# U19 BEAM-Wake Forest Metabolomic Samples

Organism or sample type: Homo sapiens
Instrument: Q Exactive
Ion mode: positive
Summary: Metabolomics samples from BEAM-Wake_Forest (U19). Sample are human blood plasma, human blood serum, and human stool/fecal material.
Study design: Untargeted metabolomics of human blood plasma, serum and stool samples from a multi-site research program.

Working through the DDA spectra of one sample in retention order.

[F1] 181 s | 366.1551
ions = {70.0654: 7, 84.0808: 2, 86.0965: 3, 93.0700: 3, 95.0856: 3, 97.0649: 2, 99.0441: 3, 109.0651: 3, 111.0806: 2, 116.0708: 3, 121.0651: (45, "C8H9O+"), 122.0685: 4, 123.0443: (91, "C7H7O2+"), 124.0477: 7, 124.0761: 2, 127.0393: 2, 137.0598: 3, 139.0758: 3, 149.0599: (100, "C9H9O2+"), 150.0632: 11, 155.0342: 2, 165.0548: 3, 167.0706: (7, "C9H11O3+ (loss of C9H13NO4)"), 194.0817: 3, 212.0921: 3, 218.1286: 3, 236.1394: 8}
-> C18H24NO7+; most likely C18H20O7 as [M+NH4]+. No structure assigned.

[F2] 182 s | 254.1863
ions = {70.0654: (59, "C4H8N+ (loss of C9H16N2O2)"), 71.0495: (5, "C4H7O+ (loss of C9H17N3O)"), 81.0701: (6, "C6H9+ (loss of C7H15N3O2)"), 87.0441: (13, "C4H7O2+ (loss of C9H17N3)"), 89.0598: 6, 93.0701: (5, "C7H9+ (loss of C6H15N3O2)"), 95.0857: (5, "C7H11+ (loss of C6H13N3O2)"), 99.0443: (5, "C5H7O2+ (loss of C8H17N3)"), 107.0857: (7, "C8H11+ (loss of C5H13N3O2)"), 109.0652: 4, 109.1015: (5, "C8H13+ (loss of C5H11N3O2)"), 114.1281: (6, "C7H16N+ (loss of C6H8N2O2)"), 119.0860: (6, "C9H11+ (loss of C4H13N3O2)"), 123.0808: (5, "C8H11O+ (loss of C5H13N3O)"), 125.0966: (4, "C8H13O+ (loss of C5H11N3O)"), 133.0865: 4, 147.1175: (4, "C11H15+ (loss of C2H9N3O2)"), 167.0858: 18, 208.0972: 12, 208.1812: (7, "C12H22N3+ (loss of CH2O2)"), 210.1495: (7, "C12H20NO2+ (loss of CH4N2)"), 219.1381: 10, 236.1759: (100, "C13H22N3O+ (loss of H2O)"), 237.1489: 5, 237.1793: 14, 238.1443: 4, 249.0912: 28, 254.1863: (21, "precursor")}
-> Tentative composition C13H24N3O2+.

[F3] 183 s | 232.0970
ions = {91.0542: (21, "C7H7+ (loss of C6H7NO3)"), 158.0965: (19, "C11H12N+ (loss of C2H2O3)"), 159.0998: 2, 186.0918: (100, "C12H12NO+ (loss of CH2O2)"), 187.0951: 14, 232.0969: (4, "precursor")}
-> C13H14NO3+; most likely C13H13NO3 as [M+H]+. No structure assigned.

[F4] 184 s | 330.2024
ions = {67.0546: (5, "C5H7+"), 70.0654: (12, "C4H8N+"), 72.0811: (5, "C4H10N+"), 86.0965: (5, "C5H12N+"), 93.0699: (9, "C7H9+"), 95.0855: (24, "C7H11+"), 99.0441: (9, "C5H7O2+"), 109.1014: (13, "C8H13+"), 113.0710: (7, "C5H9N2O+"), 114.0915: (6, "C6H12NO+"), 119.0858: (16, "C9H11+"), 123.0807: (5, "C8H11O+"), 125.0965: (7, "C8H13O+"), 127.0757: (5, "C7H11O2+"), 130.0655: (32, "C9H8N+"), 137.0965: (22, "C9H13O+ (loss of C6H15N3O4)"), 149.0599: (13, "C9H9O2+ (loss of C6H19N3O3)"), 155.1068: (100, "C9H15O2+ (loss of C6H13N3O3)"), 156.1101: 9, 159.0763: (16, "C6H11N2O3+ (loss of C9H17NO2)"), 174.0917: (23, "C11H12NO+ (loss of C4H16N2O4)"), 191.1182: 19, 193.0500: 7, 209.1176: (5, "C12H17O3+ (loss of C3H11N3O2)"), 267.1596: 9, 295.1656: (18, "C15H23N2O4+ (loss of H2O + NH3)"), 295.1905: 5, 313.1762: (12, "C15H25N2O5+ (loss of NH3)")}
-> C15H28N3O5+; most likely C15H27N3O5 as [M+H]+. No structure assigned. Likely class: Carboxylic acids and derivatives.
Chance of each structure for C15H27N3O5 [M+H]+: 5-(carbamoylamino)-2-(8-oxononanoylamino)pentanoic acid, CC(=O)CCCCCCC(=O)NC(CCCNC(N)=O)C(=O)O, p=0.44; none of these, p=0.56

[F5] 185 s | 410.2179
ions = {70.0654: 8, 72.0810: 3, 81.0337: 2, 84.0809: 2, 86.0965: 4, 93.0699: 2, 99.0442: 2, 116.0708: 7, 120.0811: 6, 125.0965: 2, 133.0652: 4, 137.0601: (20, "C8H9O2+"), 151.0755: (5, "C9H11O2+"), 161.0599: (5, "C10H9O2+"), 163.0754: (9, "C10H11O2+"), 167.0704: (20, "C9H11O3+"), 175.0756: 3, 177.0913: (100, "C11H13O2+"), 178.0945: 11, 193.0865: (56, "C11H13O3+"), 194.0900: 6, 195.1021: (8, "C11H15O3+"), 221.1174: (16, "C13H17O3+ (loss of C8H15NO4)"), 222.1205: 2}
-> C21H32NO7+; most likely C21H28O7 as [M+NH4]+. No structure assigned.

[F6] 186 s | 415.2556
ions = {69.0702: 3, 75.0556: 2, 86.0965: (100, "C5H12N+"), 87.0999: 5, 114.0552: (6, "C5H8NO2+"), 143.1182: (21, "C7H15N2O+"), 167.0704: (11, "C9H11O3+"), 171.0766: (4, "C7H11N2O3+"), 171.1129: 2, 173.0600: 3, 181.0499: 2, 256.1656: (10, "C12H22N3O3+ (loss of C7H13NO3)"), 284.1606: 4}
-> C19H35N4O6+; most likely C19H34N4O6 as [M+H]+. No structure assigned. Likely class: Polypeptides.

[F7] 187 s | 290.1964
ions = {67.0546: (25, "C5H7+"), 69.0702: (25, "C5H9+"), 70.0654: 53, 71.0495: (40, "C4H7O+"), 81.0701: (39, "C6H9+"), 85.0649: (22, "C5H9O+"), 93.0700: (38, "C7H9+ (loss of C7H19NO5)"), 95.0856: (48, "C7H11+ (loss of C7H17NO5)"), 99.0441: (100, "C5H7O2+ (loss of C9H21NO3)"), 107.0857: (31, "C8H11+ (loss of C6H17NO5)"), 109.0649: (23, "C7H9O+ (loss of C7H19NO4)"), 109.1013: (33, "C8H13+ (loss of C6H15NO5)"), 111.0806: (28, "C7H11O+ (loss of C7H17NO4)"), 117.0548: (29, "C5H9O3+ (loss of C9H19NO2)"), 119.0858: (31, "C9H11+ (loss of C5H17NO5)"), 121.1015: (22, "C9H13+ (loss of C5H15NO5)"), 123.0807: (42, "C8H11O+ (loss of C6H17NO4)"), 125.0964: (23, "C8H13O+ (loss of C6H15NO4)"), 135.1173: (28, "C10H15+ (loss of C4H13NO5)"), 137.0965: (22, "C9H13O+ (loss of C5H15NO4)"), 139.0758: (39, "C8H11O2+ (loss of C6H17NO3)"), 166.0865: 54, 175.1486: (23, "C13H19+ (loss of CH9NO5)"), 221.1537: 31, 230.1210: 34, 239.1644: 23, 266.7025: 40, 273.1851: 25}
-> Composition C14H28NO5+; not identified further.

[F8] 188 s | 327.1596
ions = {59.0496: (17, "C3H7O+"), 81.0701: (7, "C6H9+"), 85.0649: (6, "C5H9O+"), 93.0699: (6, "C7H9+"), 95.0493: (6, "C6H7O+"), 95.0855: (6, "C7H11+"), 99.0441: (9, "C5H7O2+"), 99.0805: (6, "C6H11O+"), 105.0700: (6, "C8H9+"), 107.0857: (8, "C8H11+"), 109.0650: (7, "C7H9O+"), 109.1014: (5, "C8H13+"), 121.0651: (6, "C8H9O+"), 123.0807: (7, "C8H11O+"), 125.0964: (8, "C8H13O+"), 131.0496: (12, "C9H7O+ (loss of C11H16O3)"), 133.0651: (34, "C9H9O+ (loss of C11H14O3)"), 135.0807: (9, "C9H11O+ (loss of C11H12O3)"), 137.0601: (100, "C8H9O2+ (loss of C12H14O2)"), 138.0636: 8, 145.0650: (7, "C10H9O+ (loss of C10H14O3)"), 151.0756: (16, "C9H11O2+ (loss of C11H12O2)"), 163.0754: (62, "C10H11O2+ (loss of C10H12O2)"), 164.0788: 7, 291.1956: 6, 295.1331: (11, "C19H19O3+ (loss of CH4O)"), 310.2376: 6, 327.1591: (7, "precursor")}
-> Composition C20H23O4+; not identified further.
